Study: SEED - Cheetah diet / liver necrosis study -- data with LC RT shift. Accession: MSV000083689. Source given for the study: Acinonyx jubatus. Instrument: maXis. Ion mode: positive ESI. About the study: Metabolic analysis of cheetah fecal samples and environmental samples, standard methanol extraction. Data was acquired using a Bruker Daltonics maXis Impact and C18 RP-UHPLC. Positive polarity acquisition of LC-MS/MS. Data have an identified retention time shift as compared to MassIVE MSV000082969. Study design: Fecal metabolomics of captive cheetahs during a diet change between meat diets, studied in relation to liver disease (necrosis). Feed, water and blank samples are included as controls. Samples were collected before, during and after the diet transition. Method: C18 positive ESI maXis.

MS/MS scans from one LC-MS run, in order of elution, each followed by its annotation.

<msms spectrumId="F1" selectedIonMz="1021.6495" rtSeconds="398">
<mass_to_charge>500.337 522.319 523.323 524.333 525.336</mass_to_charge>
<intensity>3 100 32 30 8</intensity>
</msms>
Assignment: No confident match or formula.

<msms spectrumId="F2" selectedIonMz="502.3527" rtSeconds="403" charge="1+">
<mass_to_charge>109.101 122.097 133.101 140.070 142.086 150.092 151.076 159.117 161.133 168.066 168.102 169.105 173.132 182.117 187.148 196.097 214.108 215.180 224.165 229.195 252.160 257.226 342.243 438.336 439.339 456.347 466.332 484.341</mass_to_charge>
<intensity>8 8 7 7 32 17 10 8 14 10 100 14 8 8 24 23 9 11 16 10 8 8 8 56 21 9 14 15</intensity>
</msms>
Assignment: The ion is C30H48NO5+.
Fragment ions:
109.101 = C8H13+
122.097 = C8H12N+
133.101 = C10H13+
140.070 = C7H10NO2+
142.086 = C7H12NO2+
150.092 = C9H12NO+
151.076 = C9H11O2+
159.117 = C12H15+
161.133 = C12H17+
168.066 = C8H10NO3+
168.102 = C9H14NO2+
173.132 = C13H17+
182.117 = C10H16NO2+
187.148 = C14H19+
196.097 = C10H14NO3+
214.108 = C10H16NO4+
215.180 = C16H23+
224.165 = C13H22NO2+
229.195 = C17H25+
252.160 = C14H22NO3+
257.226 = C19H29+
342.243 = C22H32NO2+
438.336 = C29H44NO2+
456.347 = C29H46NO3+
466.332 = C30H44NO3+
484.341 = C30H46NO4+

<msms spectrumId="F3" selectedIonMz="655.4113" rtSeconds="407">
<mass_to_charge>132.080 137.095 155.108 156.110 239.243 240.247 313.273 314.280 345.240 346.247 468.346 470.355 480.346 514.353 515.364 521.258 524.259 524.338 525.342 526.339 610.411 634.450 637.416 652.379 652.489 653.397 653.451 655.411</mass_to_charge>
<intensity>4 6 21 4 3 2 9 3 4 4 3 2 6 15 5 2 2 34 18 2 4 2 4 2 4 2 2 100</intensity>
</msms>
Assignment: No annotation.

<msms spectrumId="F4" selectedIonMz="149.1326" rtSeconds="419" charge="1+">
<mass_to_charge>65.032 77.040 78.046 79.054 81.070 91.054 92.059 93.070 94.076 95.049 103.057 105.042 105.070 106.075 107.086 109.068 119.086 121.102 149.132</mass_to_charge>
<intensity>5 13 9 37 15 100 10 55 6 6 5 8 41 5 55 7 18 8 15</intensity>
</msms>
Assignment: The ion is C11H17+.
Fragment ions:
79.054 = C6H7+
81.070 = C6H9+
91.054 = C7H7+
93.070 = C7H9+
105.070 = C8H9+
107.086 = C8H11+
119.086 = C9H11+
121.102 = C9H13+
149.132 = C11H17+ (precursor)

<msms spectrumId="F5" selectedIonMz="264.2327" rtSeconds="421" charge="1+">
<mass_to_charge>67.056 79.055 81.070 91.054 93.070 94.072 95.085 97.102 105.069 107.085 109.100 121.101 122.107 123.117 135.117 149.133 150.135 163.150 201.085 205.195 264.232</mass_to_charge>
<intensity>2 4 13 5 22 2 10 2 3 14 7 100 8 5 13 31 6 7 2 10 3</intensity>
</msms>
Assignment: The ion is C17H30NO+. Likely class: Prenol lipids.
Fragment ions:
79.055 = C6H7+
81.070 = C6H9+
91.054 = C7H7+
93.070 = C7H9+
95.085 = C7H11+
107.085 = C8H11+
109.100 = C8H13+
121.101 = C9H13+
123.117 = C9H15+
135.117 = C10H15+
149.133 = C11H17+
205.195 = C15H25+
264.232 = C17H30NO+ (precursor)

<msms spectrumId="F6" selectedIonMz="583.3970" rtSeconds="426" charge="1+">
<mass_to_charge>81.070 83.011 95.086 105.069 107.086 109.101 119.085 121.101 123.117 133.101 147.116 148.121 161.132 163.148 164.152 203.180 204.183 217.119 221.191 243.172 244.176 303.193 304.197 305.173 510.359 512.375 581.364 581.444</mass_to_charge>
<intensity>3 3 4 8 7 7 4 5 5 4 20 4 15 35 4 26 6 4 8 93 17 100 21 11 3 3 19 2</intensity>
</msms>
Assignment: The ion is C34H56NaO6+.
Fragment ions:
105.069 = C8H9+
107.086 = C8H11+
109.101 = C8H13+
119.085 = C9H11+
121.101 = C9H13+
123.117 = C9H15+
133.101 = C10H13+
147.116 = C11H15+
161.132 = C12H17+
163.148 = C12H19+
203.180 = C15H23+
217.119 = C12H18NaO2+
221.191 = C15H25O+
243.172 = C15H24NaO+
303.193 = C17H28NaO3+
305.173 = C16H26NaO4+

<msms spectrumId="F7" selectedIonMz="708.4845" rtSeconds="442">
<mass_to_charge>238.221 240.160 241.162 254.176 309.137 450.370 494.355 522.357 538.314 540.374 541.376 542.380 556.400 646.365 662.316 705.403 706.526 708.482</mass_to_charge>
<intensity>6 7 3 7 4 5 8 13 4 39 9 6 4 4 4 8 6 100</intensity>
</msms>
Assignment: Unassigned.

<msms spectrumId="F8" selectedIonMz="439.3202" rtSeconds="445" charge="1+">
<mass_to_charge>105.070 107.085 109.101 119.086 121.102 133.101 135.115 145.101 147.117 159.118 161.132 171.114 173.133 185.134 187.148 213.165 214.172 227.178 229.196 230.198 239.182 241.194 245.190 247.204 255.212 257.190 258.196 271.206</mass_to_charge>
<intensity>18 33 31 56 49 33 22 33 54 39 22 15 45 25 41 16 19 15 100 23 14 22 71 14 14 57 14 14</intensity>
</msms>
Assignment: The ion is C29H43O3+.
Fragment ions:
105.070 = C8H9+
109.101 = C8H13+
119.086 = C9H11+
121.102 = C9H13+
133.101 = C10H13+
145.101 = C11H13+
147.117 = C11H15+
159.118 = C12H15+
161.132 = C12H17+
173.133 = C13H17+
187.148 = C14H19+
213.165 = C16H21+
214.172 = C16H22+•
229.196 = C17H25+
245.190 = C17H25O+
255.212 = C19H27+
257.190 = C18H25O+
271.206 = C19H27O+

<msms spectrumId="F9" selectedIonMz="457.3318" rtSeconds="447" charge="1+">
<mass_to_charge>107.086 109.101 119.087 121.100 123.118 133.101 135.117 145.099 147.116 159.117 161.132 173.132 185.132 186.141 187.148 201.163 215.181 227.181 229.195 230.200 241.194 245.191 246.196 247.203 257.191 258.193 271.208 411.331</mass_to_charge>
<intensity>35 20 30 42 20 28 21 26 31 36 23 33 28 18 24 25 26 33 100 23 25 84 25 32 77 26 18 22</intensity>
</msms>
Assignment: The ion is C29H45O4+.
Fragment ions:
107.086 = C8H11+
109.101 = C8H13+
121.100 = C9H13+
133.101 = C10H13+
135.117 = C10H15+
147.116 = C11H15+
159.117 = C12H15+
161.132 = C12H17+
186.141 = C14H18+•
187.148 = C14H19+
201.163 = C15H21+
227.181 = C17H23+
229.195 = C17H25+
245.191 = C17H25O+
257.191 = C18H25O+

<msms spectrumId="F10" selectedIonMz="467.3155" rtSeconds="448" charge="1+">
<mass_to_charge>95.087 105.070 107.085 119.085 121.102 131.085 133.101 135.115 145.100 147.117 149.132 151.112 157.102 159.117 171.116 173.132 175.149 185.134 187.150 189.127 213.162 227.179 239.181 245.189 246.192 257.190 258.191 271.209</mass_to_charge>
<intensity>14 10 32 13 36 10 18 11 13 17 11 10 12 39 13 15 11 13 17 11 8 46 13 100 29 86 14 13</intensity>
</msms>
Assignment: The ion is C30H43O4+.
Fragment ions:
95.087 = C7H11+
105.070 = C8H9+
107.085 = C8H11+
119.085 = C9H11+
121.102 = C9H13+
133.101 = C10H13+
147.117 = C11H15+
149.132 = C11H17+
151.112 = C10H15O+
157.102 = C12H13+
159.117 = C12H15+
171.116 = C13H15+
173.132 = C13H17+
175.149 = C13H19+
189.127 = C13H17O+
227.179 = C17H23+
245.189 = C17H25O+
257.190 = C18H25O+

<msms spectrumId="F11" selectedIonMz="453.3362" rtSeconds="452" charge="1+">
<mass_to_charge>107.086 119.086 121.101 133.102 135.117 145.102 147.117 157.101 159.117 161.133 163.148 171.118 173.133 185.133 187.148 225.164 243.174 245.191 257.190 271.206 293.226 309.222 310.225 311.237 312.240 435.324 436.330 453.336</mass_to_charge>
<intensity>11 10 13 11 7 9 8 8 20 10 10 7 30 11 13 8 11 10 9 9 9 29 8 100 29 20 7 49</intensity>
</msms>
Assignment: The ion is C30H45O3+.
Fragment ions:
107.086 = C8H11+
119.086 = C9H11+
121.101 = C9H13+
133.102 = C10H13+
135.117 = C10H15+
145.102 = C11H13+
147.117 = C11H15+
157.101 = C12H13+
159.117 = C12H15+
161.133 = C12H17+
163.148 = C12H19+
171.118 = C13H15+
173.133 = C13H17+
185.133 = C14H17+
187.148 = C14H19+
225.164 = C17H21+
243.174 = C17H23O+
245.191 = C17H25O+
257.190 = C18H25O+
271.206 = C19H27O+
293.226 = C22H29+
309.222 = C22H29O+
311.237 = C22H31O+
435.324 = C30H43O2+
453.336 = C30H45O3+ (precursor)

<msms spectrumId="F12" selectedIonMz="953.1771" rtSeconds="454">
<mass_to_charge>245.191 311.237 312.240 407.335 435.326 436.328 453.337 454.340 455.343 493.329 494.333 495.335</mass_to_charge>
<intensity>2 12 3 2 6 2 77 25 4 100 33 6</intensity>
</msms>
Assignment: Unknown.
